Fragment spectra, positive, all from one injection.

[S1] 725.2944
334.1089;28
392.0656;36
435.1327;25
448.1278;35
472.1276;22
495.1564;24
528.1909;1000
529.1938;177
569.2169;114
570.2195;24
No confident match or formula. Observed at 391 s.

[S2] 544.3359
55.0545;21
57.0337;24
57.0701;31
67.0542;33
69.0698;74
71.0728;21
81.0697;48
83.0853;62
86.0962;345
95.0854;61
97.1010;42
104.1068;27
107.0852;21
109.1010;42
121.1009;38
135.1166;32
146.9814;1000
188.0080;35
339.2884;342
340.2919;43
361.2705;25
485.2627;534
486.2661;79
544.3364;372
Lipid LPC 18:1 (C26H52NO7P, [M+Na]+); chains and positions are not fixed. (p = 0.91). Observed at 392 s.
Peak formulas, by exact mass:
- m/z 69.0698 C5H9+
- m/z 81.0697 C6H9+
- m/z 83.0853 C6H11+
- m/z 86.0962 C5H12N+
- m/z 95.0854 C7H11+
- m/z 97.1010 C7H13+
- m/z 109.1010 C8H13+
- m/z 146.9814 C2H5NaO4P+
- m/z 339.2884 C21H39O3+
- m/z 485.2627 C23H43NaO7P+
- m/z 544.3364 precursor

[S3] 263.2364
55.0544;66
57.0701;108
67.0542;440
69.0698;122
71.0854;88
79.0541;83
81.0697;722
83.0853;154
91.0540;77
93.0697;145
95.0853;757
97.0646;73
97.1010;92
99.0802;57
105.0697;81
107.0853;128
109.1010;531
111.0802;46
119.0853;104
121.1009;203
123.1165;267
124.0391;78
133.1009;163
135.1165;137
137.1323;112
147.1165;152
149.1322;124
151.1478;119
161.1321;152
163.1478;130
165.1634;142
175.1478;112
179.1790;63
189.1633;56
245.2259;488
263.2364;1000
The ion is C18H31O+. Likely class: Fatty Acyls. (p = 1.00). Observed at 393 s.
Peak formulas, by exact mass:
- m/z 55.0544 C4H7+
- m/z 57.0701 C4H9+
- m/z 67.0542 C5H7+
- m/z 69.0698 C5H9+
- m/z 71.0854 C5H11+
- m/z 79.0541 C6H7+
- m/z 81.0697 C6H9+
- m/z 83.0853 C6H11+
- m/z 91.0540 C7H7+
- m/z 93.0697 C7H9+
- m/z 95.0853 C7H11+
- m/z 97.0646 C6H9O+
- m/z 97.1010 C7H13+
- m/z 99.0802 C6H11O+
- m/z 105.0697 C8H9+
- m/z 107.0853 C8H11+
- m/z 109.1010 C8H13+
- m/z 111.0802 C7H11O+
- m/z 119.0853 C9H11+
- m/z 123.1165 C9H15+
- m/z 133.1009 C10H13+
- m/z 135.1165 C10H15+
- m/z 137.1323 C10H17+
- m/z 147.1165 C11H15+
- m/z 149.1322 C11H17+
- m/z 151.1478 C11H19+
- m/z 161.1321 C12H17+
- m/z 163.1478 C12H19+
- m/z 165.1634 C12H21+
- m/z 175.1478 C13H19+
- m/z 179.1790 C13H23+
- m/z 189.1633 C14H21+
- m/z 245.2259 C18H29+
- m/z 263.2364 precursor

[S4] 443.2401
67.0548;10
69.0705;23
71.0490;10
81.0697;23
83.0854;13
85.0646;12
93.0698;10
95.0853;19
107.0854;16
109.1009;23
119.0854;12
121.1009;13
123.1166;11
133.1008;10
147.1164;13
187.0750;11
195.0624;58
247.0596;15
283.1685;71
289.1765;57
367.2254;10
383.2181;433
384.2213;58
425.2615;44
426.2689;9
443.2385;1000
Likely formula C24H36O6 ([M+Na]+, ion C24H36NaO6+). (p = 0.98). Observed at 394 s.
Peak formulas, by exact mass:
- m/z 69.0705 C5H9+
- m/z 81.0697 C6H9+
- m/z 95.0853 C7H11+
- m/z 109.1009 C8H13+
- m/z 195.0624 C8H12NaO4+
- m/z 283.1685 C19H23O2+
- m/z 289.1765 C16H26NaO3+
- m/z 383.2181 C22H32NaO4+
- m/z 443.2385 precursor

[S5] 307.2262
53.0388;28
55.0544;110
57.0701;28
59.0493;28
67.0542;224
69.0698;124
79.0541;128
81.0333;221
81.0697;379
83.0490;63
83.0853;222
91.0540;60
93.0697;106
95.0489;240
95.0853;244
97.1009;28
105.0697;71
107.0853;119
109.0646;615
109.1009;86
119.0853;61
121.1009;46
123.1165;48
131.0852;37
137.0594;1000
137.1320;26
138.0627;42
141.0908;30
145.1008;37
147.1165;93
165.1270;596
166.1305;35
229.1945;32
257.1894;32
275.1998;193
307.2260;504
The ion is C19H31O3+. (p = 1.00). Observed at 395 s.
Peak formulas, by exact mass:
- m/z 55.0544 C4H7+
- m/z 67.0542 C5H7+
- m/z 69.0698 C5H9+
- m/z 79.0541 C6H7+
- m/z 81.0333 C5H5O+
- m/z 81.0697 C6H9+
- m/z 83.0490 C5H7O+
- m/z 83.0853 C6H11+
- m/z 91.0540 C7H7+
- m/z 93.0697 C7H9+
- m/z 95.0489 C6H7O+
- m/z 95.0853 C7H11+
- m/z 105.0697 C8H9+
- m/z 107.0853 C8H11+
- m/z 109.0646 C7H9O+
- m/z 109.1009 C8H13+
- m/z 119.0853 C9H11+
- m/z 123.1165 C9H15+
- m/z 137.0594 C8H9O2+
- m/z 147.1165 C11H15+
- m/z 165.1270 C11H17O+
- m/z 275.1998 C18H27O2+
- m/z 307.2260 precursor

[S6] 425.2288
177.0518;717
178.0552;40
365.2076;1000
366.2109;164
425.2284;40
Likely formula C24H34O5 ([M+Na]+, ion C24H34NaO5+). (p = 0.92). Observed at 396 s.
Peak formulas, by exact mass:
- m/z 177.0518 C8H10NaO3+
- m/z 365.2076 C22H30NaO3+
- m/z 425.2284 precursor

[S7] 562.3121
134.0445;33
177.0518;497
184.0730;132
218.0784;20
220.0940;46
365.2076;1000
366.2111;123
Not annotated. Observed at 397 s.

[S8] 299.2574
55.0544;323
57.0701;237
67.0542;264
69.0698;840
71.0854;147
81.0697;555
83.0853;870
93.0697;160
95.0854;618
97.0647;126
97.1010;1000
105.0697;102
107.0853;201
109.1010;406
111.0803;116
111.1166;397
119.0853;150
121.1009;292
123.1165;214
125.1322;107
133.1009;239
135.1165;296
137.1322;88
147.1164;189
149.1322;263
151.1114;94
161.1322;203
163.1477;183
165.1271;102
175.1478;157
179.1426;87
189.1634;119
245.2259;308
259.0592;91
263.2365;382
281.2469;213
The ion is C18H35O3+. (p = 1.00). Observed at 397 s.
Peak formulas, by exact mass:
- m/z 55.0544 C4H7+
- m/z 57.0701 C4H9+
- m/z 67.0542 C5H7+
- m/z 69.0698 C5H9+
- m/z 71.0854 C5H11+
- m/z 81.0697 C6H9+
- m/z 83.0853 C6H11+
- m/z 93.0697 C7H9+
- m/z 95.0854 C7H11+
- m/z 97.0647 C6H9O+
- m/z 97.1010 C7H13+
- m/z 105.0697 C8H9+
- m/z 107.0853 C8H11+
- m/z 109.1010 C8H13+
- m/z 111.0803 C7H11O+
- m/z 111.1166 C8H15+
- m/z 119.0853 C9H11+
- m/z 123.1165 C9H15+
- m/z 125.1322 C9H17+
- m/z 133.1009 C10H13+
- m/z 135.1165 C10H15+
- m/z 137.1322 C10H17+
- m/z 147.1164 C11H15+
- m/z 149.1322 C11H17+
- m/z 151.1114 C10H15O+
- m/z 161.1322 C12H17+
- m/z 163.1477 C12H19+
- m/z 245.2259 C18H29+
- m/z 263.2365 C18H31O+
- m/z 281.2469 C18H33O2+

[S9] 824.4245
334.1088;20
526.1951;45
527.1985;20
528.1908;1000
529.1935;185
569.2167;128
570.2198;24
Unassigned. Observed at 398 s.

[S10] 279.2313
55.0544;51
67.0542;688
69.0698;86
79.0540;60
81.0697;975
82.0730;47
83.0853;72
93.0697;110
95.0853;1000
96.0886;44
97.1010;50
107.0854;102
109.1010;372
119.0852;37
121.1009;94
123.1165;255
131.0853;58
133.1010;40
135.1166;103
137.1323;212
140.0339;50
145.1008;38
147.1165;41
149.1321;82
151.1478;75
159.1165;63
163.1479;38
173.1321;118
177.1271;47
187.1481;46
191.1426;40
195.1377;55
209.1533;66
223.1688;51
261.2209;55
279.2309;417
The ion is C18H31O2+. (p = 1.00). Observed at 400 s.
Peak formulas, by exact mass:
- m/z 55.0544 C4H7+
- m/z 67.0542 C5H7+
- m/z 69.0698 C5H9+
- m/z 79.0540 C6H7+
- m/z 81.0697 C6H9+
- m/z 83.0853 C6H11+
- m/z 93.0697 C7H9+
- m/z 95.0853 C7H11+
- m/z 97.1010 C7H13+
- m/z 107.0854 C8H11+
- m/z 109.1010 C8H13+
- m/z 123.1165 C9H15+
- m/z 131.0853 C10H11+
- m/z 133.1010 C10H13+
- m/z 135.1166 C10H15+
- m/z 137.1323 C10H17+
- m/z 147.1165 C11H15+
- m/z 149.1321 C11H17+
- m/z 151.1478 C11H19+
- m/z 177.1271 C12H17O+
- m/z 195.1377 C12H19O2+
- m/z 209.1533 C13H21O2+
- m/z 223.1688 C14H23O2+
- m/z 261.2209 C18H29O+
- m/z 279.2309 precursor

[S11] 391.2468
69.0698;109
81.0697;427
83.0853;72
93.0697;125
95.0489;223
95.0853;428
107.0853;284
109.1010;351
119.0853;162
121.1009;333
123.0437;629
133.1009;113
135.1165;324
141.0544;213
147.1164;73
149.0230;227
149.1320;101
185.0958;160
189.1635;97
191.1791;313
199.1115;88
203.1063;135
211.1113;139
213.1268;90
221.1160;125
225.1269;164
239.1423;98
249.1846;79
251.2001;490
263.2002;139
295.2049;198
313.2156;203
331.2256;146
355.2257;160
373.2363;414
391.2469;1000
The ion is C23H35O5+. (p = 1.00). Observed at 400 s.
Peak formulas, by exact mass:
- m/z 69.0698 C5H9+
- m/z 81.0697 C6H9+
- m/z 83.0853 C6H11+
- m/z 93.0697 C7H9+
- m/z 95.0489 C6H7O+
- m/z 95.0853 C7H11+
- m/z 107.0853 C8H11+
- m/z 109.1010 C8H13+
- m/z 119.0853 C9H11+
- m/z 123.0437 C7H7O2+
- m/z 133.1009 C10H13+
- m/z 135.1165 C10H15+
- m/z 141.0544 C7H9O3+
- m/z 147.1164 C11H15+
- m/z 149.0230 C8H5O3+
- m/z 149.1320 C11H17+
- m/z 185.0958 C13H13O+
- m/z 189.1635 C14H21+
- m/z 191.1791 C14H23+
- m/z 199.1115 C14H15O+
- m/z 203.1063 C13H15O2+
- m/z 211.1113 C15H15O+
- m/z 213.1268 C15H17O+
- m/z 221.1160 C13H17O3+
- m/z 249.1846 C16H25O2+
- m/z 251.2001 C16H27O2+
- m/z 263.2002 C17H27O2+
- m/z 295.2049 C21H27O+
- m/z 313.2156 C21H29O2+
- m/z 331.2256 C21H31O3+
- m/z 355.2257 C23H31O3+
- m/z 373.2363 C23H33O4+
- m/z 391.2469 precursor

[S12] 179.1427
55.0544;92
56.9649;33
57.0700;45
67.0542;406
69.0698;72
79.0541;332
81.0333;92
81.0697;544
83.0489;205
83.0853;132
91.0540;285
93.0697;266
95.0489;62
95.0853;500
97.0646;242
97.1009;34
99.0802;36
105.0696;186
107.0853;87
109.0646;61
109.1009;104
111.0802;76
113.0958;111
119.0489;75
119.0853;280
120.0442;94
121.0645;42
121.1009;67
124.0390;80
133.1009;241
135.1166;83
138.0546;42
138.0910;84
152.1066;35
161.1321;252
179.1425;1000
The ion is C12H19O+. (p = 1.00). Observed at 400 s.
Peak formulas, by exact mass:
- m/z 55.0544 C4H7+
- m/z 57.0700 C4H9+
- m/z 67.0542 C5H7+
- m/z 69.0698 C5H9+
- m/z 79.0541 C6H7+
- m/z 81.0333 C5H5O+
- m/z 81.0697 C6H9+
- m/z 83.0489 C5H7O+
- m/z 83.0853 C6H11+
- m/z 91.0540 C7H7+
- m/z 93.0697 C7H9+
- m/z 95.0489 C6H7O+
- m/z 95.0853 C7H11+
- m/z 97.0646 C6H9O+
- m/z 97.1009 C7H13+
- m/z 99.0802 C6H11O+
- m/z 105.0696 C8H9+
- m/z 107.0853 C8H11+
- m/z 109.0646 C7H9O+
- m/z 109.1009 C8H13+
- m/z 111.0802 C7H11O+
- m/z 113.0958 C7H13O+
- m/z 119.0853 C9H11+
- m/z 121.0645 C8H9O+
- m/z 133.1009 C10H13+
- m/z 135.1166 C10H15+
- m/z 161.1321 C12H17+
- m/z 179.1425 precursor

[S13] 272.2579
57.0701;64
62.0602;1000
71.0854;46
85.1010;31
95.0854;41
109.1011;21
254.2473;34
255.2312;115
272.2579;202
[M+H]+ of Myristoyl Ethanolamide (C16H33NO2); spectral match. CCCCCCCCCCCCCC(=O)NCCO Shorthand NAE 14:0. The spectrum does not place double bonds or branches. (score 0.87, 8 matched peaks). Observed at 401 s.
Peak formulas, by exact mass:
- m/z 57.0701 C4H9+
- m/z 62.0602 C2H8NO+
- m/z 71.0854 C5H11+
- m/z 85.1010 C6H13+
- m/z 95.0854 C7H11+
- m/z 254.2473 C16H32NO+
- m/z 272.2579 precursor

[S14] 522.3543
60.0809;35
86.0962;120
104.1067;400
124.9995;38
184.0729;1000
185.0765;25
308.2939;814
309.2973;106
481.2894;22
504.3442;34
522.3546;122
Lipid: LPC 18:1 (C26H52NO7P, [M+H]+). Observed at 402 s.
Peak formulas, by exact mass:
- m/z 86.0962 C5H12N+
- m/z 104.1067 C5H14NO+
- m/z 184.0729 C5H15NO4P+
- m/z 308.2939 C20H38NO+
- m/z 522.3546 precursor

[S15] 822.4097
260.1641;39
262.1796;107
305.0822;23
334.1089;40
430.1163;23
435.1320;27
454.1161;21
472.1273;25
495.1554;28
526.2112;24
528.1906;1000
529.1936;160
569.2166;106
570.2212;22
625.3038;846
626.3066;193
Unassigned. Observed at 402 s.

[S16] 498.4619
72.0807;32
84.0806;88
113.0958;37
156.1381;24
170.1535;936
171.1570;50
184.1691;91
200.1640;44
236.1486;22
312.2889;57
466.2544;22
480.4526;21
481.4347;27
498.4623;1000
Best ion formula, uncertain: C29H60N3O3+. (p = 0.51). Observed at 404 s.
Peak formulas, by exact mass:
- m/z 84.0806 C5H10N+
- m/z 170.1535 C10H20NO+
- m/z 184.1691 C11H22NO+
- m/z 200.1640 C11H22NO2+
- m/z 312.2889 C19H38NO2+
- m/z 498.4623 precursor

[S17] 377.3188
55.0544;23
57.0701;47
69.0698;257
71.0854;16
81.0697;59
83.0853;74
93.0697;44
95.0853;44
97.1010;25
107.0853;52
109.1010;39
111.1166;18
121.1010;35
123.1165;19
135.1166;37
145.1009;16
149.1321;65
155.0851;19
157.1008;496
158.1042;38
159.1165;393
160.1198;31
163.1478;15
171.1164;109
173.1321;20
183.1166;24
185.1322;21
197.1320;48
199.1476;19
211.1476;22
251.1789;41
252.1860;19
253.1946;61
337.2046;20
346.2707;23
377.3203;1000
The ion is C28H41+. (p = 0.99). Observed at 405 s.
Peak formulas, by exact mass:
- m/z 55.0544 C4H7+
- m/z 57.0701 C4H9+
- m/z 69.0698 C5H9+
- m/z 81.0697 C6H9+
- m/z 83.0853 C6H11+
- m/z 93.0697 C7H9+
- m/z 95.0853 C7H11+
- m/z 97.1010 C7H13+
- m/z 107.0853 C8H11+
- m/z 109.1010 C8H13+
- m/z 135.1166 C10H15+
- m/z 149.1321 C11H17+
- m/z 157.1008 C12H13+
- m/z 159.1165 C12H15+
- m/z 171.1164 C13H15+
- m/z 173.1321 C13H17+
- m/z 183.1166 C14H15+
- m/z 185.1322 C14H17+
- m/z 197.1320 C15H17+
- m/z 211.1476 C16H19+
- m/z 251.1789 C19H23+
- m/z 253.1946 C19H25+
- m/z 377.3203 precursor
Possible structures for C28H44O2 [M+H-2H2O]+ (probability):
- CC1=C(C=CC2=CCCC3(C)C2CCC3C(C)C=CC(C)C(C)C)CC(O)CC1O: 0.06
- CC(C)C(C)C=CC(C)C1CCC2C3=C(CCC21C)C1(C)CCC(O)CC1(O)C=C3 (in silico): 0.05
- not listed: 0.89

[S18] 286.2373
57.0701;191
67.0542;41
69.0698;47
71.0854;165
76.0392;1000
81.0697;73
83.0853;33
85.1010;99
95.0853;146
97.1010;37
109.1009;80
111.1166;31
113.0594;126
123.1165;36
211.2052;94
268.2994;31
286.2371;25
Neutral formula C16H31NO3 ([M+H]+); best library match Gly-C14:0, SMILES CCCCCCCCCCCCCC(=O)NCC(=O)O. Branching and double-bond position are not determined by this spectrum. Belongs to Carboxylic acids and derivatives. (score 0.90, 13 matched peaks). Observed at 405 s.
Peak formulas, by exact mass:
- m/z 57.0701 C4H9+
- m/z 67.0542 C5H7+
- m/z 69.0698 C5H9+
- m/z 71.0854 C5H11+
- m/z 76.0392 C2H6NO2+
- m/z 81.0697 C6H9+
- m/z 83.0853 C6H11+
- m/z 85.1010 C6H13+
- m/z 95.0853 C7H11+
- m/z 97.1010 C7H13+
- m/z 109.1009 C8H13+
- m/z 111.1166 C8H15+
- m/z 123.1165 C9H15+
- m/z 286.2371 precursor

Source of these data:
Organism: Alternaria
Mass spectrometer: Q Exactive
Method: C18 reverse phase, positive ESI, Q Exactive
Material: fungal culture extract
Extract: ethyl acetate
Time: 3 weeks
Dataset: Chemical and Genetic Fungal Diversity
